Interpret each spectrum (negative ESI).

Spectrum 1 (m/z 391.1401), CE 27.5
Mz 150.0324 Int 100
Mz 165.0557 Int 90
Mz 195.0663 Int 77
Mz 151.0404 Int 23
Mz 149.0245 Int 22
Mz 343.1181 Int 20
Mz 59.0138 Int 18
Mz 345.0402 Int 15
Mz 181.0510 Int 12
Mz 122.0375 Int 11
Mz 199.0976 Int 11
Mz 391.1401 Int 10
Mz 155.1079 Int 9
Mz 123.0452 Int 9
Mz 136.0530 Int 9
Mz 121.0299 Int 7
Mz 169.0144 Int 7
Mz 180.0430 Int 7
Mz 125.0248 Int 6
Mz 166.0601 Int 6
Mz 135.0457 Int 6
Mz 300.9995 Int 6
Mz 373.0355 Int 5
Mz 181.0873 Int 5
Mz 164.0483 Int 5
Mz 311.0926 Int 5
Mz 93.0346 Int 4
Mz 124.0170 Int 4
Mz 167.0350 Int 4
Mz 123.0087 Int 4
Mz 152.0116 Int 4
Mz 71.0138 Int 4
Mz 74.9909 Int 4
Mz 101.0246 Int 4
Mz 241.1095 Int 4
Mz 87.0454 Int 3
Ion formula C20H23O8-; adduct and structure open.
Peak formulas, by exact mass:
- 59.0138: C2H3O2-
- 93.0346: C6H5O-
- 121.0299: C7H5O2-
- 122.0375: C7H6O2-•
- 123.0452: C7H7O2-
- 125.0248: C6H5O3-
- 135.0457: C8H7O2-
- 149.0245: C8H5O3-
- 150.0324: C8H6O3-•
- 151.0404: C8H7O3-
- 155.1079: C9H15O2-
- 165.0557: C9H9O3-
- 167.0350: C8H7O4-
- 169.0144: C7H5O5-
- 181.0510: C9H9O4-
- 181.0873: C10H13O3-
- 195.0663: C10H11O4- (loss of C10H12O4)
- 199.0976: C10H15O4- (loss of C10H8O4)
- 311.0926: C18H15O5- (loss of C2H8O3)
- 343.1181: C19H19O6- (loss of CH4O2)
- 391.1401: C20H23O8- precursor

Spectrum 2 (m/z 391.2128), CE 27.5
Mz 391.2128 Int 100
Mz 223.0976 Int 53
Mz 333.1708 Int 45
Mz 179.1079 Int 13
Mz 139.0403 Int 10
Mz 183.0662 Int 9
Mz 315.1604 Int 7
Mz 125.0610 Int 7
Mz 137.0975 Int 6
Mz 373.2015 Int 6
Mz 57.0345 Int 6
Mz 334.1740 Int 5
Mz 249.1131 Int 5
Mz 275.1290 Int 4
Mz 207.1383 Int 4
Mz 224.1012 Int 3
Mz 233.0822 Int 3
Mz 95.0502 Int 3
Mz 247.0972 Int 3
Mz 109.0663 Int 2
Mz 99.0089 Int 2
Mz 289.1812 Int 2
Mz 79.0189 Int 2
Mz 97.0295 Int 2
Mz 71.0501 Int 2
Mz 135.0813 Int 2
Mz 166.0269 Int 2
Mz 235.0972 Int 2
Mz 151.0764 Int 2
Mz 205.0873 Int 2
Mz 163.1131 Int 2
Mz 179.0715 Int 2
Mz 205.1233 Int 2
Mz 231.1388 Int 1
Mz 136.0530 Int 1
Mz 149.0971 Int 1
C22H31O6-; most likely C22H32O6 as [M-H]-. No structure assigned.
Peak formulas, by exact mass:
- 57.0345: C3H5O-
- 79.0189: C5H3O-
- 95.0502: C6H7O-
- 97.0295: C5H5O2-
- 99.0089: C4H3O3-
- 109.0663: C7H9O-
- 125.0610: C7H9O2-
- 137.0975: C9H13O-
- 139.0403: C7H7O3-
- 179.1079: C11H15O2-
- 183.0662: C9H11O4-
- 223.0976: C12H15O4- (loss of C10H16O2)
- 233.0822: C13H13O4- (loss of C9H18O2)
- 247.0972: C14H15O4- (loss of C8H16O2)
- 249.1131: C14H17O4- (loss of C8H14O2)
- 275.1290: C16H19O4- (loss of C6H12O2)
- 289.1812: C18H25O3- (loss of C4H6O3)
- 315.1604: C19H23O4- (loss of C3H8O2)
- 333.1708: C19H25O5- (loss of C3H6O)
- 373.2015: C22H29O5- (loss of H2O)
- 391.2128: C22H31O6- precursor

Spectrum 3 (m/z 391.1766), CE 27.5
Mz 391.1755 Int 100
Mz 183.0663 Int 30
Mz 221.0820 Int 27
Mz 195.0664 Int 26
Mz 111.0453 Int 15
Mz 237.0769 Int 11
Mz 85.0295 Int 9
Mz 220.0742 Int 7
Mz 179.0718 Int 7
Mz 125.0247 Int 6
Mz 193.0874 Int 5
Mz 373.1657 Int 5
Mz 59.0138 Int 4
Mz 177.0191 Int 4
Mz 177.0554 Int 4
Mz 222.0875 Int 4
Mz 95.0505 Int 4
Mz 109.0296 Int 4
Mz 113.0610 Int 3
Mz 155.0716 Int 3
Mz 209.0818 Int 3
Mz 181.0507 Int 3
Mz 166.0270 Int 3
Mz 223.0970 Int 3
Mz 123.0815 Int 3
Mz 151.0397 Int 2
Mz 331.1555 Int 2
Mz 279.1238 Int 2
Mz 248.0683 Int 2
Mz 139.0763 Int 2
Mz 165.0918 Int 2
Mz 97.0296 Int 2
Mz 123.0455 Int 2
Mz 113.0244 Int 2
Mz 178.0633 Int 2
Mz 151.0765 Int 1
C21H27O7-; most likely C21H28O7 as [M-H]-. No structure assigned.
Peak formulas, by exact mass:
- 59.0138: C2H3O2-
- 85.0295: C4H5O2-
- 95.0505: C6H7O-
- 97.0296: C5H5O2-
- 109.0296: C6H5O2-
- 111.0453: C6H7O2-
- 113.0244: C5H5O3-
- 113.0610: C6H9O2-
- 123.0455: C7H7O2-
- 123.0815: C8H11O-
- 125.0247: C6H5O3-
- 139.0763: C8H11O2-
- 151.0397: C8H7O3-
- 151.0765: C9H11O2-
- 155.0716: C8H11O3-
- 165.0918: C10H13O2-
- 177.0191: C9H5O4-
- 177.0554: C10H9O3-
- 179.0718: C10H11O3-
- 181.0507: C9H9O4-
- 183.0663: C9H11O4-
- 193.0874: C11H13O3- (loss of C10H14O4)
- 195.0664: C10H11O4- (loss of C11H16O3)
- 209.0818: C11H13O4- (loss of C10H14O3)
- 220.0742: C12H12O4-•
- 221.0820: C12H13O4- (loss of C9H14O3)
- 223.0970: C12H15O4- (loss of C9H12O3)
- 237.0769: C12H13O5- (loss of C9H14O2)
- 279.1238: C15H19O5- (loss of C6H8O2)
- 331.1555: C19H23O5- (loss of C2H4O2)
- 373.1657: C21H25O6- (loss of H2O)
- 391.1755: C21H27O7- precursor

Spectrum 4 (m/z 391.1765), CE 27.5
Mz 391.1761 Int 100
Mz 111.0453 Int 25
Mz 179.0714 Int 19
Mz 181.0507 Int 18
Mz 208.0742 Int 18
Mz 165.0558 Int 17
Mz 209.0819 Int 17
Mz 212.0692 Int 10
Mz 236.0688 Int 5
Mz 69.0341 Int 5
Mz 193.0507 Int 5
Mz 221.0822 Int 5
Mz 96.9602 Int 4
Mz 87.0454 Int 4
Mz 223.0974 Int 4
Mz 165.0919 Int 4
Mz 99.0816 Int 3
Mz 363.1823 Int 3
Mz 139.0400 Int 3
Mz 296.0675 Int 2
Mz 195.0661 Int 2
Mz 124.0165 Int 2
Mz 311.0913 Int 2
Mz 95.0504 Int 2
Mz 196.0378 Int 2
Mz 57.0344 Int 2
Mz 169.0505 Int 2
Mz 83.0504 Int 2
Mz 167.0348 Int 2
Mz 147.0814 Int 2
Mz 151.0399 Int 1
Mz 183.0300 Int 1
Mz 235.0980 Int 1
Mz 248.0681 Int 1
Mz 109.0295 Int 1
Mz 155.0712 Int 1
C21H27O7-; most likely C21H28O7 as [M-H]-. No structure assigned.
Peak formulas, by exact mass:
- 57.0344: C3H5O-
- 69.0341: C4H5O-
- 83.0504: C5H7O-
- 87.0454: C4H7O2-
- 95.0504: C6H7O-
- 99.0816: C6H11O-
- 109.0295: C6H5O2-
- 111.0453: C6H7O2-
- 139.0400: C7H7O3-
- 147.0814: C10H11O-
- 151.0399: C8H7O3-
- 155.0712: C8H11O3-
- 165.0558: C9H9O3-
- 165.0919: C10H13O2-
- 167.0348: C8H7O4-
- 169.0505: C8H9O4-
- 179.0714: C10H11O3-
- 181.0507: C9H9O4-
- 183.0300: C8H7O5-
- 193.0507: C10H9O4- (loss of C11H18O3)
- 195.0661: C10H11O4- (loss of C11H16O3)
- 208.0742: C11H12O4-•
- 209.0819: C11H13O4- (loss of C10H14O3)
- 212.0692: C10H12O5-•
- 221.0822: C12H13O4- (loss of C9H14O3)
- 223.0974: C12H15O4- (loss of C9H12O3)
- 235.0980: C13H15O4- (loss of C8H12O3)
- 236.0688: C12H12O5-•
- 363.1823: C20H27O6- (loss of CO)
- 391.1761: C21H27O7- precursor

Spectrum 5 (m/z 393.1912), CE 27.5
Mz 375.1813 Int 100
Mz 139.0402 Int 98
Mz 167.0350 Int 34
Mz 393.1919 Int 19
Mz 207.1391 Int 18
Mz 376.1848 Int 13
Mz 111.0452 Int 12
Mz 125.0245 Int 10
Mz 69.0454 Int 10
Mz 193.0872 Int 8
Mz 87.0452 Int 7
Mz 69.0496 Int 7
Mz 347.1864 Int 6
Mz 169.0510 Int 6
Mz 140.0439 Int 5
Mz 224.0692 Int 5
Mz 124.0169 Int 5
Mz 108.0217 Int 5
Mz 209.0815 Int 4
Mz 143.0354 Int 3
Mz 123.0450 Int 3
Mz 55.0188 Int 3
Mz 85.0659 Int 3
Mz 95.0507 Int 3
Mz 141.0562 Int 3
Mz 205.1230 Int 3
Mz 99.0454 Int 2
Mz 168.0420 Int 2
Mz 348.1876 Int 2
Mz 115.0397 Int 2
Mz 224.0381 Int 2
Ion formula C21H29O7-; adduct and structure open.
Peak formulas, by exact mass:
- 87.0452: C4H7O2-
- 111.0452: C6H7O2-
- 125.0245: C6H5O3-
- 139.0402: C7H7O3-
- 167.0350: C8H7O4-
- 169.0510: C8H9O4-
- 193.0872: C11H13O3-
- 207.1391: C13H19O2- (loss of C8H10O5)
- 347.1864: C20H27O5- (loss of CH2O2)
- 375.1813: C21H27O6- (loss of H2O)
- 393.1919: C21H29O7- precursor

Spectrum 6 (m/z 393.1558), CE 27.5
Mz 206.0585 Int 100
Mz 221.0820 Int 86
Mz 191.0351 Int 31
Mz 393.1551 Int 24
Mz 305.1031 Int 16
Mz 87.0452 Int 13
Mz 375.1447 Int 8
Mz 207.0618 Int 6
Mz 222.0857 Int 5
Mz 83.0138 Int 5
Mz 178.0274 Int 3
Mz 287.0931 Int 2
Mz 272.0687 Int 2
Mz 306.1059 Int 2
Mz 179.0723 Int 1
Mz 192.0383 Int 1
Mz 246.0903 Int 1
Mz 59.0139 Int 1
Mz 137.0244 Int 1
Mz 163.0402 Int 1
Tentative composition C20H25O8-.
Ranked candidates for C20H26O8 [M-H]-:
- Hamigeromycin A, COc1cc(O)c2c(c1OC)C=CCC(O)C(O)C(=O)CCCC(C)OC2=O 0.36
- none of these 0.64
Peak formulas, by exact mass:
- 83.0138: C4H3O2-
- 87.0452: C4H7O2-
- 191.0351: C10H7O4-
- 206.0585: C11H10O4-•
- 221.0820: C12H13O4- (loss of C8H12O4)
- 305.1031: C16H17O6- (loss of C4H8O2)
- 375.1447: C20H23O7- (loss of H2O)
- 393.1551: C20H25O8- precursor

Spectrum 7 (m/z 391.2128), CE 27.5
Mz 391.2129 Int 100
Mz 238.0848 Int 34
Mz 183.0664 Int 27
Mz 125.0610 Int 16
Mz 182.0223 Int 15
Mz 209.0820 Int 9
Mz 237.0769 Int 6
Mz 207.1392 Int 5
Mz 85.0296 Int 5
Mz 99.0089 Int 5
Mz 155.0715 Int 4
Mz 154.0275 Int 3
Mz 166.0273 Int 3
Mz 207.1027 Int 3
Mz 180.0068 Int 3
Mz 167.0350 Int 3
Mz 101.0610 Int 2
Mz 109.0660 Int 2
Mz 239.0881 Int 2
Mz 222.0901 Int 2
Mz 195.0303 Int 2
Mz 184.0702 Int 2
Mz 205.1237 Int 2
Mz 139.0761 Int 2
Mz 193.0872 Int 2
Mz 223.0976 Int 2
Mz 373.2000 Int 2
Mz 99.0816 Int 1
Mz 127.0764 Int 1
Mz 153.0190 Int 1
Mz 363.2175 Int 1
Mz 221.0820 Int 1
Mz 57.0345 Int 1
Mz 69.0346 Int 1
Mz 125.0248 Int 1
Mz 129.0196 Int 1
C22H31O6-; most likely C22H32O6 as [M-H]-. No structure assigned.
Peak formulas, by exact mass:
- 85.0296: C4H5O2-
- 99.0089: C4H3O3-
- 99.0816: C6H11O-
- 101.0610: C5H9O2-
- 109.0660: C7H9O-
- 125.0610: C7H9O2-
- 127.0764: C7H11O2-
- 139.0761: C8H11O2-
- 153.0190: C7H5O4-
- 155.0715: C8H11O3-
- 167.0350: C8H7O4-
- 182.0223: C8H6O5-•
- 183.0664: C9H11O4-
- 193.0872: C11H13O3- (loss of C11H18O3)
- 195.0303: C9H7O5- (loss of C13H24O)
- 205.1237: C13H17O2- (loss of C9H14O4)
- 207.1027: C12H15O3- (loss of C10H16O3)
- 207.1392: C13H19O2- (loss of C9H12O4)
- 209.0820: C11H13O4- (loss of C11H18O2)
- 221.0820: C12H13O4- (loss of C10H18O2)
- 223.0976: C12H15O4- (loss of C10H16O2)
- 237.0769: C12H13O5- (loss of C10H18O)
- 238.0848: C12H14O5-•
- 363.2175: C21H31O5- (loss of CO)
- 391.2129: C22H31O6- precursor

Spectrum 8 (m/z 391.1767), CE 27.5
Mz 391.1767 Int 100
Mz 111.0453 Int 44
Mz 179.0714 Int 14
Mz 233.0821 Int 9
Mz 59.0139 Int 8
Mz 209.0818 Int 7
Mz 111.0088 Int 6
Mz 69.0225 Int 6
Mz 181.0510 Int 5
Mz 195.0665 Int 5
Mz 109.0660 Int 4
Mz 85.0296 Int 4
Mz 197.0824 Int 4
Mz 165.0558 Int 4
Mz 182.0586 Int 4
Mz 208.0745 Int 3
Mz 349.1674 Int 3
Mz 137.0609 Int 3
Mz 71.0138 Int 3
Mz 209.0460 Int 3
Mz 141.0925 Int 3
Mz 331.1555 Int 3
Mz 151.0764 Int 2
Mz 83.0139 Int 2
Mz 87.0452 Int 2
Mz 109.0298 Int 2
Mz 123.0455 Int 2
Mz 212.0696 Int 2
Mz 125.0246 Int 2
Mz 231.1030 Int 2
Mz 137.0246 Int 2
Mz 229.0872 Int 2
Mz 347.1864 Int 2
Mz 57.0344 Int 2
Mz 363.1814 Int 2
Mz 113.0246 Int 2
Tentative composition C21H27O7-.
Peak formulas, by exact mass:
- 59.0139: C2H3O2-
- 71.0138: C3H3O2-
- 83.0139: C4H3O2-
- 85.0296: C4H5O2-
- 87.0452: C4H7O2-
- 109.0298: C6H5O2-
- 109.0660: C7H9O-
- 111.0088: C5H3O3-
- 111.0453: C6H7O2-
- 123.0455: C7H7O2-
- 125.0246: C6H5O3-
- 137.0246: C7H5O3-
- 137.0609: C8H9O2-
- 141.0925: C8H13O2-
- 151.0764: C9H11O2-
- 165.0558: C9H9O3-
- 179.0714: C10H11O3-
- 181.0510: C9H9O4-
- 195.0665: C10H11O4- (loss of C11H16O3)
- 197.0824: C10H13O4- (loss of C11H14O3)
- 209.0460: C10H9O5- (loss of C11H18O2)
- 209.0818: C11H13O4- (loss of C10H14O3)
- 229.0872: C14H13O3- (loss of C7H14O4)
- 231.1030: C14H15O3- (loss of C7H12O4)
- 233.0821: C13H13O4- (loss of C8H14O3)
- 331.1555: C19H23O5- (loss of C2H4O2)
- 347.1864: C20H27O5- (loss of CO2)
- 349.1674: C19H25O6- (loss of C2H2O)
- 391.1767: C21H27O7- precursor

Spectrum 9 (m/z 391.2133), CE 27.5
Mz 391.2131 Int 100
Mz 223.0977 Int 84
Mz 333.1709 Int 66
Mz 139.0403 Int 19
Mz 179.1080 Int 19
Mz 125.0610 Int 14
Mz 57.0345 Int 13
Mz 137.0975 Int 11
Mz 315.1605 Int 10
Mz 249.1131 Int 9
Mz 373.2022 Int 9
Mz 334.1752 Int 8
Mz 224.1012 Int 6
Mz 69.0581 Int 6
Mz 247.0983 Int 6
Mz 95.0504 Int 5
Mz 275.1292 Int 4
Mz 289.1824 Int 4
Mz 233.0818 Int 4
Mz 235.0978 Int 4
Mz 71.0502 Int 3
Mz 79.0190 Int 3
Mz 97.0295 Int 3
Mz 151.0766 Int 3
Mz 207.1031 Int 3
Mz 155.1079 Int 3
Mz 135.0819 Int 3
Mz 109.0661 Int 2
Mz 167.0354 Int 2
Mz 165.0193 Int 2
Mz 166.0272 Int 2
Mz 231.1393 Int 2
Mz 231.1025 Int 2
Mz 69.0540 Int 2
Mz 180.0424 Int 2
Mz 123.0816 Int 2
C22H31O6-; most likely C22H32O6 as [M-H]-. No structure assigned.
Peak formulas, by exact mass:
- 57.0345: C3H5O-
- 71.0502: C4H7O-
- 79.0190: C5H3O-
- 95.0504: C6H7O-
- 97.0295: C5H5O2-
- 125.0610: C7H9O2-
- 137.0975: C9H13O-
- 139.0403: C7H7O3-
- 179.1080: C11H15O2-
- 223.0977: C12H15O4- (loss of C10H16O2)
- 233.0818: C13H13O4- (loss of C9H18O2)
- 235.0978: C13H15O4- (loss of C9H16O2)
- 247.0983: C14H15O4- (loss of C8H16O2)
- 249.1131: C14H17O4- (loss of C8H14O2)
- 275.1292: C16H19O4- (loss of C6H12O2)
- 315.1605: C19H23O4- (loss of C3H8O2)
- 333.1709: C19H25O5- (loss of C3H6O)
- 373.2022: C22H29O5- (loss of H2O)
- 391.2131: C22H31O6- precursor

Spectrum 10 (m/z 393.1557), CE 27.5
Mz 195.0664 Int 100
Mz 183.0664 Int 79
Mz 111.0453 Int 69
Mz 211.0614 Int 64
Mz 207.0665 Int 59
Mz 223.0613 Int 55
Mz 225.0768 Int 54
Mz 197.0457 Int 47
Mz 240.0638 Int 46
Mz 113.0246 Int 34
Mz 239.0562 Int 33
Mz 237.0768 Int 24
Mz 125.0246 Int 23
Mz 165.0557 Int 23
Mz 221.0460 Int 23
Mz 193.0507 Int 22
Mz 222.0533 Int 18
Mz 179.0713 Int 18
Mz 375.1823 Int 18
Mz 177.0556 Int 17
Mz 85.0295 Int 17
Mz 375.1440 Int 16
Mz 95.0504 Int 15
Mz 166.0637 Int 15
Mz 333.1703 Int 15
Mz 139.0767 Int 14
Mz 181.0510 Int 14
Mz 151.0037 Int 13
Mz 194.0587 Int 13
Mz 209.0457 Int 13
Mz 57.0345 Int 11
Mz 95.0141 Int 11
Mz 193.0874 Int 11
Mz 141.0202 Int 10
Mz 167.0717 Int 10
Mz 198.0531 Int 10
C20H25O8-; most likely C20H26O8 as [M-H]-. No structure assigned.
Peak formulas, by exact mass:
- 57.0345: C3H5O-
- 85.0295: C4H5O2-
- 95.0141: C5H3O2-
- 95.0504: C6H7O-
- 111.0453: C6H7O2-
- 113.0246: C5H5O3-
- 125.0246: C6H5O3-
- 139.0767: C8H11O2-
- 141.0202: C6H5O4-
- 165.0557: C9H9O3-
- 166.0637: C9H10O3-•
- 167.0717: C9H11O3-
- 177.0556: C10H9O3-
- 179.0713: C10H11O3-
- 181.0510: C9H9O4-
- 183.0664: C9H11O4-
- 193.0507: C10H9O4-
- 193.0874: C11H13O3-
- 194.0587: C10H10O4-•
- 195.0664: C10H11O4- (loss of C10H14O4)
- 197.0457: C9H9O5- (loss of C11H16O3)
- 207.0665: C11H11O4- (loss of C9H14O4)
- 209.0457: C10H9O5- (loss of C10H16O3)
- 211.0614: C10H11O5- (loss of C10H14O3)
- 221.0460: C11H9O5- (loss of C9H16O3)
- 222.0533: C11H10O5-•
- 223.0613: C11H11O5- (loss of C9H14O3)
- 225.0768: C11H13O5- (loss of C9H12O3)
- 237.0768: C12H13O5- (loss of C8H12O3)
- 239.0562: C11H11O6- (loss of C9H14O2)
- 240.0638: C11H12O6-•

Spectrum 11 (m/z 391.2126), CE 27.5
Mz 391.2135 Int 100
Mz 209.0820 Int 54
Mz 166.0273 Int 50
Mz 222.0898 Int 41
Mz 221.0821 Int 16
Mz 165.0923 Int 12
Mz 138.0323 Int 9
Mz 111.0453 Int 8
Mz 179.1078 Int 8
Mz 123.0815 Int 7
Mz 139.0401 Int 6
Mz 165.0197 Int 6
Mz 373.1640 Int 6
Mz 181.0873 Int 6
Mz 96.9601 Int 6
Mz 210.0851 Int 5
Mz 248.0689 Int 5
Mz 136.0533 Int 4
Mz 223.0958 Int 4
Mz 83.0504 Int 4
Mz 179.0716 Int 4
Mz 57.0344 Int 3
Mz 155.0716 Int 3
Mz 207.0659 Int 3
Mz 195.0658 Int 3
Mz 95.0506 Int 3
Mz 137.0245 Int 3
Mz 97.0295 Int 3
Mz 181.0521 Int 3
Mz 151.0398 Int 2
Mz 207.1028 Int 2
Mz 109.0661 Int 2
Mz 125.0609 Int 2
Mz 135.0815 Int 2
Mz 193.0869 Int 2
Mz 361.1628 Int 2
C22H31O6-; most likely C22H32O6 as [M-H]-. No structure assigned.
Peak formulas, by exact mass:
- 57.0344: C3H5O-
- 83.0504: C5H7O-
- 95.0506: C6H7O-
- 97.0295: C5H5O2-
- 109.0661: C7H9O-
- 111.0453: C6H7O2-
- 123.0815: C8H11O-
- 125.0609: C7H9O2-
- 135.0815: C9H11O-
- 137.0245: C7H5O3-
- 138.0323: C7H6O3-•
- 139.0401: C7H7O3-
- 151.0398: C8H7O3-
- 155.0716: C8H11O3-
- 165.0197: C8H5O4-
- 165.0923: C10H13O2-
- 166.0273: C8H6O4-•
- 179.0716: C10H11O3-
- 179.1078: C11H15O2-
- 181.0873: C10H13O3-
- 193.0869: C11H13O3- (loss of C11H18O3)
- 195.0658: C10H11O4- (loss of C12H20O2)
- 207.0659: C11H11O4- (loss of C11H20O2)
- 207.1028: C12H15O3- (loss of C10H16O3)
- 209.0820: C11H13O4- (loss of C11H18O2)
- 221.0821: C12H13O4- (loss of C10H18O2)
- 222.0898: C12H14O4-•
- 391.2135: C22H31O6- precursor

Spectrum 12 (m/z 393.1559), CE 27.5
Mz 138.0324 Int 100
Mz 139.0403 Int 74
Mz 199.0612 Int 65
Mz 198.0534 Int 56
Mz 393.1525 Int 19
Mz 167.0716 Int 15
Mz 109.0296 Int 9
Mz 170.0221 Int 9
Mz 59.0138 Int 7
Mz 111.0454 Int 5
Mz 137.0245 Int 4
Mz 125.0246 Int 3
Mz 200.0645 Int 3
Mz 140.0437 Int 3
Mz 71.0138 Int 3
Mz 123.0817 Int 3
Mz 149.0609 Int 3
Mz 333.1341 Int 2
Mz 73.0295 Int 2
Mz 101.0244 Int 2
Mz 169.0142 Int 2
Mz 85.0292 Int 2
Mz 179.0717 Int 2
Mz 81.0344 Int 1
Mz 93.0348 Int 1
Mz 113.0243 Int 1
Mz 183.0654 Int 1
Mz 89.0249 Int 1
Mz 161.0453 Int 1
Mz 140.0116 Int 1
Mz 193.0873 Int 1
Tentative composition C20H25O8-.
Peak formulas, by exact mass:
- 59.0138: C2H3O2-
- 109.0296: C6H5O2-
- 111.0454: C6H7O2-
- 138.0324: C7H6O3-•
- 139.0403: C7H7O3-
- 167.0716: C9H11O3-
- 198.0534: C9H10O5-•
- 199.0612: C9H11O5- (loss of C11H14O3)
- 393.1525: C20H25O8- precursor

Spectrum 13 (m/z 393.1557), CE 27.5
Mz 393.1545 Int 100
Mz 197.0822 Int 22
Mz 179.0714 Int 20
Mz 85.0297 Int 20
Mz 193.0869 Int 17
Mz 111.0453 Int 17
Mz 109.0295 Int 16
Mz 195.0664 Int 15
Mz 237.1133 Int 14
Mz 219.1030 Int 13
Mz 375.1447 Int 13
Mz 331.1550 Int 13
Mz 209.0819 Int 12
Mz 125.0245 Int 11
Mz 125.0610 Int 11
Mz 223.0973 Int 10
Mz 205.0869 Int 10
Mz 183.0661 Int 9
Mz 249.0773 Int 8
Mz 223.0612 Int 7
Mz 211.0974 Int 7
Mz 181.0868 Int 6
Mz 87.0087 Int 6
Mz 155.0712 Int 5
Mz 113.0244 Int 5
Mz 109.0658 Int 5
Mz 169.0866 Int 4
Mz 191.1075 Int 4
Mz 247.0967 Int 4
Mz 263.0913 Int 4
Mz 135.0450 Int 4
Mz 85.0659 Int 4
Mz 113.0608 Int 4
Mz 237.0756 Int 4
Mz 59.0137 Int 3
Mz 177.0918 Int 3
C20H25O8-; most likely C20H26O8 as [M-H]-. No structure assigned.
Peak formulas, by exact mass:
- 59.0137: C2H3O2-
- 85.0297: C4H5O2-
- 85.0659: C5H9O-
- 87.0087: C3H3O3-
- 109.0295: C6H5O2-
- 109.0658: C7H9O-
- 111.0453: C6H7O2-
- 113.0244: C5H5O3-
- 113.0608: C6H9O2-
- 125.0245: C6H5O3-
- 125.0610: C7H9O2-
- 135.0450: C8H7O2-
- 155.0712: C8H11O3-
- 169.0866: C9H13O3-
- 177.0918: C11H13O2-
- 179.0714: C10H11O3-
- 181.0868: C10H13O3-
- 183.0661: C9H11O4-
- 191.1075: C12H15O2-
- 193.0869: C11H13O3-
- 195.0664: C10H11O4- (loss of C10H14O4)
- 197.0822: C10H13O4- (loss of C10H12O4)
- 205.0869: C12H13O3- (loss of C8H12O5)
- 209.0819: C11H13O4- (loss of C9H12O4)
- 211.0974: C11H15O4- (loss of C9H10O4)
- 219.1030: C13H15O3- (loss of C7H10O5)
- 223.0612: C11H11O5- (loss of C9H14O3)
- 223.0973: C12H15O4- (loss of C8H10O4)
- 237.1133: C13H17O4- (loss of C7H8O4)
- 249.0773: C13H13O5- (loss of C7H12O3)
- 331.1550: C19H23O5- (loss of CH2O3)
- 375.1447: C20H23O7- (loss of H2O)
- 393.1545: C20H25O8- precursor

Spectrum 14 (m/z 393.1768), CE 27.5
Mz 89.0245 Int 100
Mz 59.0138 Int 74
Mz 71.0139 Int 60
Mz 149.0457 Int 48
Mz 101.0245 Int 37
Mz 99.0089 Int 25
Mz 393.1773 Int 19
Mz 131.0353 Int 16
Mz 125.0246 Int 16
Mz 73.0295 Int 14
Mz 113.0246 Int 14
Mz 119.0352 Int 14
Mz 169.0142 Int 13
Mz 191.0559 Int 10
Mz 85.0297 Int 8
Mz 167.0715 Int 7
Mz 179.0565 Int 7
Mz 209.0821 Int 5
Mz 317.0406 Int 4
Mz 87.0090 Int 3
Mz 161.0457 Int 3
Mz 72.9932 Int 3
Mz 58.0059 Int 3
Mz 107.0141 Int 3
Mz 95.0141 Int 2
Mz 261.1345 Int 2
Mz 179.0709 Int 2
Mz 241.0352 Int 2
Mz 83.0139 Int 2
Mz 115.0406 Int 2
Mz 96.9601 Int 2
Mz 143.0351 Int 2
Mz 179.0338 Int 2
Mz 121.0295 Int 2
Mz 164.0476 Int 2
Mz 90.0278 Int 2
Ion formula C17H29O10-; adduct and structure open. Class: Fatty Acyls.
Peak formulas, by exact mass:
- 59.0138: C2H3O2-
- 71.0139: C3H3O2-
- 73.0295: C3H5O2-
- 85.0297: C4H5O2-
- 89.0245: C3H5O3-
- 99.0089: C4H3O3-
- 101.0245: C4H5O3-
- 113.0246: C5H5O3-
- 119.0352: C4H7O4-
- 125.0246: C6H5O3-
- 131.0353: C5H7O4-
- 149.0457: C5H9O5-
- 167.0715: C9H11O3-
- 169.0142: C7H5O5-
- 179.0565: C6H11O6-
- 191.0559: C7H11O6-
- 209.0821: C11H13O4- (loss of C6H16O6)
- 393.1773: C17H29O10- precursor

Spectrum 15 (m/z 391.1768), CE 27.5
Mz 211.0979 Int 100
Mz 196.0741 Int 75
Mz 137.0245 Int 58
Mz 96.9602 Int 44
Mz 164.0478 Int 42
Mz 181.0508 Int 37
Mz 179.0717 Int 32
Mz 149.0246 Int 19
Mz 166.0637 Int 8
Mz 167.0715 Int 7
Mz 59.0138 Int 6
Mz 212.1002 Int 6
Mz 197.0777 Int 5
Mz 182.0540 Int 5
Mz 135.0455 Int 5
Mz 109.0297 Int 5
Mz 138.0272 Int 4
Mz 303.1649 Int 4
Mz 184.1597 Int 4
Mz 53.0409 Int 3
Ion formula C21H27O7-; adduct and structure open.
Peak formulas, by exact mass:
- 59.0138: C2H3O2-
- 109.0297: C6H5O2-
- 135.0455: C8H7O2-
- 137.0245: C7H5O3-
- 149.0246: C8H5O3-
- 164.0478: C9H8O3-•
- 167.0715: C9H11O3-
- 179.0717: C10H11O3-
- 181.0508: C9H9O4-
- 196.0741: C10H12O4-•
- 211.0979: C11H15O4- (loss of C10H12O3)

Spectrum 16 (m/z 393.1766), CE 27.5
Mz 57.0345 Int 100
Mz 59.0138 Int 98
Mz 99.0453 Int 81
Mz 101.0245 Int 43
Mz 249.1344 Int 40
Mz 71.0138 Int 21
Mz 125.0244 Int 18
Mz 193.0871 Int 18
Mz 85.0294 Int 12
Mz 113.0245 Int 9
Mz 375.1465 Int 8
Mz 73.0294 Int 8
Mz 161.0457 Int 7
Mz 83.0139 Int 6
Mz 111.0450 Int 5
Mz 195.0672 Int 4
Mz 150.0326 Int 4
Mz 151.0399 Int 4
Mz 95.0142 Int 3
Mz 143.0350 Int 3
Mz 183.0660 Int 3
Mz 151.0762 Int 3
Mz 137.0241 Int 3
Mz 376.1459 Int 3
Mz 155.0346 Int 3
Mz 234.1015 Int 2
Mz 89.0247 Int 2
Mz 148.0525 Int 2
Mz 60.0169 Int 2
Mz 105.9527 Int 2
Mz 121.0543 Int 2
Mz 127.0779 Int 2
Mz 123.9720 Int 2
Ion formula C17H29O10-; adduct and structure open. Class: Saccharolipids.
Peak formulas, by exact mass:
- 57.0345: C3H5O-
- 59.0138: C2H3O2-
- 71.0138: C3H3O2-
- 73.0294: C3H5O2-
- 83.0139: C4H3O2-
- 85.0294: C4H5O2-
- 99.0453: C5H7O2-
- 101.0245: C4H5O3-
- 111.0450: C6H7O2-
- 113.0245: C5H5O3-
- 125.0244: C6H5O3-
- 161.0457: C6H9O5-
- 193.0871: C11H13O3-
- 195.0672: C10H11O4- (loss of C7H18O6)
- 249.1344: C11H21O6- (loss of C6H8O4)

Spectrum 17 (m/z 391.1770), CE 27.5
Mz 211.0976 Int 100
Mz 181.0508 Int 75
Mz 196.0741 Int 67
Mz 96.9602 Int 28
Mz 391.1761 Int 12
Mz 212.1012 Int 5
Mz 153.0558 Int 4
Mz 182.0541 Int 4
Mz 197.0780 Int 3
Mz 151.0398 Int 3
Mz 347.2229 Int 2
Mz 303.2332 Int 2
C21H27O7-; most likely C21H28O7 as [M-H]-. No structure assigned.
Peak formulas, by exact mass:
- 153.0558: C8H9O3-
- 181.0508: C9H9O4-
- 196.0741: C10H12O4-•
- 211.0976: C11H15O4- (loss of C10H12O3)
- 391.1761: C21H27O7- precursor

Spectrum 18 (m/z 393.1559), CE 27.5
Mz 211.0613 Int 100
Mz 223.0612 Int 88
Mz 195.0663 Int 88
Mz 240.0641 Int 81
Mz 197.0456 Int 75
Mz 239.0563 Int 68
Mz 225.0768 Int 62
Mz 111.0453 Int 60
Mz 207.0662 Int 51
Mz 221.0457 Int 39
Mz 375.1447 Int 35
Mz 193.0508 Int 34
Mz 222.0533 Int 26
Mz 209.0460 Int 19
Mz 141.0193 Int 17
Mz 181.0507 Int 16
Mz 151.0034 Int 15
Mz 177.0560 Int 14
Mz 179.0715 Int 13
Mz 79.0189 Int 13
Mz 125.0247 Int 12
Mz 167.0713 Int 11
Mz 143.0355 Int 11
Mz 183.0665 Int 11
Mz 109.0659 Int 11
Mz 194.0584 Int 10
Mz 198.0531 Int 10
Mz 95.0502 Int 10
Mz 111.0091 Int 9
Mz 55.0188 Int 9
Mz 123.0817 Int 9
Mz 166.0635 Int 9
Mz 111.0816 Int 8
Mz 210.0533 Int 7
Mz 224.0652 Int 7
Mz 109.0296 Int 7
C20H25O8-; most likely C20H26O8 as [M-H]-. No structure assigned.
Peak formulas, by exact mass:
- 55.0188: C3H3O-
- 79.0189: C5H3O-
- 95.0502: C6H7O-
- 109.0296: C6H5O2-
- 109.0659: C7H9O-
- 111.0091: C5H3O3-
- 111.0453: C6H7O2-
- 111.0816: C7H11O-
- 123.0817: C8H11O-
- 125.0247: C6H5O3-
- 141.0193: C6H5O4-
- 143.0355: C6H7O4-
- 167.0713: C9H11O3-
- 177.0560: C10H9O3-
- 179.0715: C10H11O3-
- 181.0507: C9H9O4-
- 183.0665: C9H11O4-
- 193.0508: C10H9O4-
- 194.0584: C10H10O4-•
- 195.0663: C10H11O4- (loss of C10H14O4)
- 197.0456: C9H9O5- (loss of C11H16O3)
- 198.0531: C9H10O5-•
- 207.0662: C11H11O4- (loss of C9H14O4)
- 209.0460: C10H9O5- (loss of C10H16O3)
- 211.0613: C10H11O5- (loss of C10H14O3)
- 221.0457: C11H9O5- (loss of C9H16O3)
- 222.0533: C11H10O5-•
- 223.0612: C11H11O5- (loss of C9H14O3)
- 225.0768: C11H13O5- (loss of C9H12O3)
- 239.0563: C11H11O6- (loss of C9H14O2)
- 240.0641: C11H12O6-•
- 375.1447: C20H23O7- (loss of H2O)

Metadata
Organism listed for the study: Callistemon rigidus
Acquired on: Q Exactive
Data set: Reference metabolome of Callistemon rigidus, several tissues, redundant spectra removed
